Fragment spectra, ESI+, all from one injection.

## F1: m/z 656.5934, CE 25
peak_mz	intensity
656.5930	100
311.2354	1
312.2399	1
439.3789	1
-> Lipid Cer 41:2;O2 (C41H79NO3, [M+Na]+); chains and positions are not fixed. Another ion of the same compound would help confirm this. Confidence 0.91. It comes off at 809 s.

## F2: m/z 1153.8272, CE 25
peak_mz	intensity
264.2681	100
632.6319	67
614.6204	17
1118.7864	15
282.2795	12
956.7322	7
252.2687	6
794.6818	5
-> Ion formula C60H117N2O18+; adduct and structure open. Another ion of the same compound would help confirm this. Confidence 0.97. It comes off at 809 s.
Peak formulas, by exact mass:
252.2687 = C17H34N+
264.2681 = C18H34N+
282.2795 = C18H36NO+

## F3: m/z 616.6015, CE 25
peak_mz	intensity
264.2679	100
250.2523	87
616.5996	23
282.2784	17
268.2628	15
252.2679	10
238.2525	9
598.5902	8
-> Ion formula C41H78NO2+; adduct and structure open. Class: Sphingolipids. Confidence 0.99. It comes off at 810 s.
Peak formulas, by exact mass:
238.2525 = C16H32N+
250.2523 = C17H32N+
252.2679 = C17H34N+
264.2679 = C18H34N+
268.2628 = C17H34NO+
282.2784 = C18H36NO+
616.5996 = precursor

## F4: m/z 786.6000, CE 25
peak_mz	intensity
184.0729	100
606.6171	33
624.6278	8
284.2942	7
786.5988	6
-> Lipid: PC 36:2 (C44H84NO8P, [M+H]+). It comes off at 811 s.
Peak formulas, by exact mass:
184.0729 = C5H15NO4P+
284.2942 = C18H38NO+
606.6171 = C40H80NO2+
624.6278 = C40H82NO3+
786.5988 = precursor

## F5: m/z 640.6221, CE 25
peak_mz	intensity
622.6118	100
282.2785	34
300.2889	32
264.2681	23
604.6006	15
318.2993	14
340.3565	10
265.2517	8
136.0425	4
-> Likely formula C40H81NO4 ([M+H]+, ion C40H82NO4+). Class: Sphingolipids. Confidence 0.98. It comes off at 812 s.
Peak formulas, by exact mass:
264.2681 = C18H34N+
282.2785 = C18H36NO+
300.2889 = C18H38NO2+
340.3565 = C22H46NO+
622.6118 = C40H80NO3+ (loss of H2O)

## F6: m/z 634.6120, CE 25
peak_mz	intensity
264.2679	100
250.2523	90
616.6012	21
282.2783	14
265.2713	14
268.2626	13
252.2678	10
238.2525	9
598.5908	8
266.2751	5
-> Level 3: Cer 41:2;O2 | C41H79NO3 | [M+H]+. It comes off at 812 s.
Peak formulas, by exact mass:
238.2525 = C16H32N+
250.2523 = C17H32N+
252.2678 = C17H34N+
264.2679 = C18H34N+
282.2783 = C18H36NO+
598.5908 = C41H76NO+ (loss of 2 H2O)
616.6012 = C41H78NO2+ (loss of H2O)

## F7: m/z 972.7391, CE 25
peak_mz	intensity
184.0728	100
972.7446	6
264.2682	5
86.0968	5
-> Likely formula C58H102NO8P ([M+H]+, ion C58H103NO8P+). Class: Glycerophospholipids. Confidence 1.00. It comes off at 814 s.
Peak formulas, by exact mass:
86.0968 = C5H12N+
184.0728 = C5H15NO4P+
264.2682 = C18H34N+
972.7446 = precursor

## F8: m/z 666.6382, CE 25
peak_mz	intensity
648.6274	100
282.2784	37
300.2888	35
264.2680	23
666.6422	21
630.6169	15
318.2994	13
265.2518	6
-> Likely formula C42H83NO4 ([M+H]+, ion C42H84NO4+). Class: Sphingolipids. Confidence 1.00. It comes off at 814 s.
Peak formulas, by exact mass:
264.2680 = C18H34N+
265.2518 = C18H33O+
282.2784 = C18H36NO+
630.6169 = C42H80NO2+ (loss of 2 H2O)
648.6274 = C42H82NO3+ (loss of H2O)
666.6422 = precursor

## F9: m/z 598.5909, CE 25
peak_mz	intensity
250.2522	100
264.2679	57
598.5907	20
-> Likely formula C41H79NO3 ([M+H-2H2O]+, ion C41H76NO+). Class: Sphingolipids. Confidence 0.92. It comes off at 814 s.
Peak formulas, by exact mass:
250.2522 = C17H32N+
264.2679 = C18H34N+
598.5907 = precursor

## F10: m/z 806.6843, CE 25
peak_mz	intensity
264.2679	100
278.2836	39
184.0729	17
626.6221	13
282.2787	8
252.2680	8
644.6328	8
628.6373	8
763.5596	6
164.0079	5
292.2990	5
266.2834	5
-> Likely formula C49H93NO8 ([M+H-H2O]+, ion C49H92NO7+). Confidence 0.92. It comes off at 814 s.
Peak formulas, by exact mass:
184.0729 = C9H12O4+•
252.2680 = C17H34N+
264.2679 = C18H34N+
266.2834 = C18H36N+
278.2836 = C19H36N+
282.2787 = C18H36NO+
626.6221 = C43H80NO+
644.6328 = C43H82NO2+

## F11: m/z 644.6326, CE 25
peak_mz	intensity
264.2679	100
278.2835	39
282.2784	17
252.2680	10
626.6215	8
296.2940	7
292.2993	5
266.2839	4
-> Cer 43:2;O2, C43H83NO3, [M+H-H2O]+; ceramide by its class-specific fragments. It comes off at 815 s.
Peak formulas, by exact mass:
252.2680 = C17H34N+
264.2679 = C18H34N+
266.2839 = C18H36N+
278.2835 = C19H36N+
282.2784 = C18H36NO+
292.2993 = C20H38N+
296.2940 = C19H38NO+

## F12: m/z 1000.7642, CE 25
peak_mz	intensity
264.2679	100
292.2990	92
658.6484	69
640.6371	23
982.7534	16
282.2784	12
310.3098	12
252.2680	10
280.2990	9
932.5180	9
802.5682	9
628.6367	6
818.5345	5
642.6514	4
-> Likely formula C56H105NO13 ([M+H]+, ion C56H106NO13+). Class: Sphingolipids. Confidence 0.98. It comes off at 816 s.
Peak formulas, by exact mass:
252.2680 = C17H34N+
264.2679 = C18H34N+
282.2784 = C18H36NO+
310.3098 = C20H40NO+
658.6484 = C44H84NO2+
802.5682 = C43H80NO12+
982.7534 = C56H104NO12+ (loss of H2O)

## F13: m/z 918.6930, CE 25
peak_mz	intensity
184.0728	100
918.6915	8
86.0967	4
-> Likely formula C54H96NO8P ([M+H]+, ion C54H97NO8P+). Class: Glycerophospholipids. Confidence 1.00. It comes off at 817 s.
Peak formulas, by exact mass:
86.0967 = C5H12N+
184.0728 = C5H15NO4P+
918.6915 = precursor

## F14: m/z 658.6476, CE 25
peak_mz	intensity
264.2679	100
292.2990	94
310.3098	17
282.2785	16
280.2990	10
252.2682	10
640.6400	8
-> Likely formula C44H85NO3 ([M+H-H2O]+, ion C44H84NO2+). Class: Sphingolipids. Confidence 0.99. It comes off at 817 s.
Peak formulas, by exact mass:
252.2682 = C17H34N+
264.2679 = C18H34N+
282.2785 = C18H36NO+
310.3098 = C20H40NO+
640.6400 = C44H82NO+ (loss of H2O)

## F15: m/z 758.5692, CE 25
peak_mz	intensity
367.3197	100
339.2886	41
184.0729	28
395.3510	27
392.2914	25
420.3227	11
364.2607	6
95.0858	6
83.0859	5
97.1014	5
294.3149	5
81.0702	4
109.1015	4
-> Ion formula probably C42H81NO8P+. It comes off at 817 s.
Peak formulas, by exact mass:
81.0702 = C6H9+
83.0859 = C6H11+
95.0858 = C7H11+
97.1014 = C7H13+
109.1015 = C8H13+
184.0729 = C5H15NO4P+
294.3149 = C20H40N+
339.2886 = C21H39O3+
364.2607 = C18H39NO4P+
367.3197 = C23H43O3+
392.2914 = C24H40O4+•
395.3510 = C25H47O3+
420.3227 = C22H47NO4P+

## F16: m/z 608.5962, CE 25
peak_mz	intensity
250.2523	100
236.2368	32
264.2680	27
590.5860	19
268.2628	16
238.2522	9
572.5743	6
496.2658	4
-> Likely formula C39H77NO3 ([M+H]+, ion C39H78NO3+). Class: Sphingolipids. Confidence 1.00. It comes off at 817 s.
Peak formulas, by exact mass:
236.2368 = C16H30N+
238.2522 = C16H32N+
250.2523 = C17H32N+
264.2680 = C18H34N+
268.2628 = C17H34NO+
590.5860 = C39H76NO2+ (loss of H2O)

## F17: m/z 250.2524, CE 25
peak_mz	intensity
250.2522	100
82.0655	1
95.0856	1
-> Ion formula C17H32N+; adduct and structure open. Possibly formed in the source. Confidence 0.97. It comes off at 818 s.
Peak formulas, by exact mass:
82.0655 = C5H8N+
95.0856 = C7H11+
250.2522 = precursor

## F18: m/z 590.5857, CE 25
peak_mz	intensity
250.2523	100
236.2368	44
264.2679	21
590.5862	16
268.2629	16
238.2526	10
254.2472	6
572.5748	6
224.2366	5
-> Ion formula C39H76NO2+; adduct and structure open. Class: Sphingolipids. Confidence 0.99. May be an in-source fragment of F16. It comes off at 819 s.
Peak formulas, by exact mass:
224.2366 = C15H30N+
236.2368 = C16H30N+
238.2526 = C16H32N+
250.2523 = C17H32N+
254.2472 = C16H32NO+
264.2679 = C18H34N+
268.2629 = C17H34NO+
590.5862 = precursor

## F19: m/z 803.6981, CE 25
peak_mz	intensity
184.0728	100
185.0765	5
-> Likely formula C46H95N2O6P ([M+H]+, ion C46H96N2O6P+). Class: Sphingolipids. Confidence 0.98. It comes off at 821 s.
Peak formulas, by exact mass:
184.0728 = C5H15NO4P+

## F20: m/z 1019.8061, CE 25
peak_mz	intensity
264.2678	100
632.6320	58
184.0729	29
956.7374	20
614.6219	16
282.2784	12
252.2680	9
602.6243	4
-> Likely formula C56H107NO13 ([M+NH4]+, ion C56H111N2O13+). Class: Sphingolipids. Confidence 0.99. It comes off at 822 s.
Chance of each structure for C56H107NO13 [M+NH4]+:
CCCCCCCCCCCCCC=CC(O)C(COC1OC(COC2OC(CO)C(O)C(O)C2O)C(O)C(O)C1O)NC(=O)CCCCCCCCCCCCCCCCCCCCCCCCC 13%
CCCCCCCCCCCCCC=CC(O)C(COC1OC(CO)C(O)C(OC2OC(CO)C(O)C(O)C2O)C1O)NC(=O)CCCCCCCCCCCCCCCCCCCCCCCCC 11%
CCCCCCCCCCCCCC=CC(O)C(COC1OC(CO)C(O)C(O)C1OC1OC(CO)C(O)C(O)C1O)NC(=O)CCCCCCCCCCCCCCCCCCCCCCCCC 8%
something else 68%
Peak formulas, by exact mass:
184.0729 = C9H12O4+•
252.2680 = C17H34N+
264.2678 = C18H34N+
282.2784 = C18H36NO+
602.6243 = C41H80NO+
614.6219 = C42H80NO+
956.7374 = C54H102NO12+ (loss of C2H9NO)

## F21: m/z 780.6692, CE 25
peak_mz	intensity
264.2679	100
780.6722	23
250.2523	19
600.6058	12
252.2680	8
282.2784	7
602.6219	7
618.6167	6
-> Likely formula C47H91NO8 ([M+H-H2O]+, ion C47H90NO7+). Class: Sphingolipids. Confidence 0.99. It comes off at 822 s.
Peak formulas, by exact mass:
250.2523 = C17H32N+
252.2680 = C17H34N+
264.2679 = C18H34N+
282.2784 = C18H36NO+
602.6219 = C41H80NO+
618.6167 = C41H80NO2+
780.6722 = precursor

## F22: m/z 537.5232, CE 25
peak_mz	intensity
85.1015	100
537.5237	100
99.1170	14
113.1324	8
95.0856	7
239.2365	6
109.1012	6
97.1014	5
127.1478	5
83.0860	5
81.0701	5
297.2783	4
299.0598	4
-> Ion C35H69O3+; neutral C35H68O3, RDBE 2; structure open. It comes off at 822 s.
Peak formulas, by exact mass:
81.0701 = C6H9+
83.0860 = C6H11+
85.1015 = C6H13+
95.0856 = C7H11+
97.1014 = C7H13+
99.1170 = C7H15+
109.1012 = C8H13+
113.1324 = C8H17+
127.1478 = C9H19+
239.2365 = C16H31O+
297.2783 = C19H37O2+
537.5237 = precursor

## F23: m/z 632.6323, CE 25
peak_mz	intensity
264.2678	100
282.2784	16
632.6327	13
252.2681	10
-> Ion formula C42H82NO2+; adduct and structure open. Class: Sphingolipids. Confidence 1.00. May be an in-source fragment of F20. It comes off at 823 s.
Peak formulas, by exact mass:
252.2681 = C17H34N+
264.2678 = C18H34N+
282.2784 = C18H36NO+
632.6327 = precursor

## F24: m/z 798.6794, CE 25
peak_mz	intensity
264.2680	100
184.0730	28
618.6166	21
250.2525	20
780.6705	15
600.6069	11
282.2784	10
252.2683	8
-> Lipid: HexCer 18:1;O2/23:0 (C47H91NO8, [M+H]+). It comes off at 823 s.
Peak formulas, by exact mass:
250.2525 = C17H32N+
252.2683 = C17H34N+
264.2680 = C18H34N+
282.2784 = C18H36NO+
600.6069 = C41H78NO+
780.6705 = C47H90NO7+ (loss of H2O)

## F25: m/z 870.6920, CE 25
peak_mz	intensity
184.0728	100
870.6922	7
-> Likely formula C50H96NO8P ([M+H]+, ion C50H97NO8P+). Class: Glycerophospholipids. Confidence 0.98. It comes off at 824 s.
Peak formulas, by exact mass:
184.0728 = C5H15NO4P+
870.6922 = precursor

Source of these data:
Organism: Homo sapiens
Acquired on: ABI Sciex 6600 TripleTOF
Material: Cultured cells
Strain: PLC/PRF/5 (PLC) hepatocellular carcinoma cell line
Genotype: circLARP2 knockout
Sample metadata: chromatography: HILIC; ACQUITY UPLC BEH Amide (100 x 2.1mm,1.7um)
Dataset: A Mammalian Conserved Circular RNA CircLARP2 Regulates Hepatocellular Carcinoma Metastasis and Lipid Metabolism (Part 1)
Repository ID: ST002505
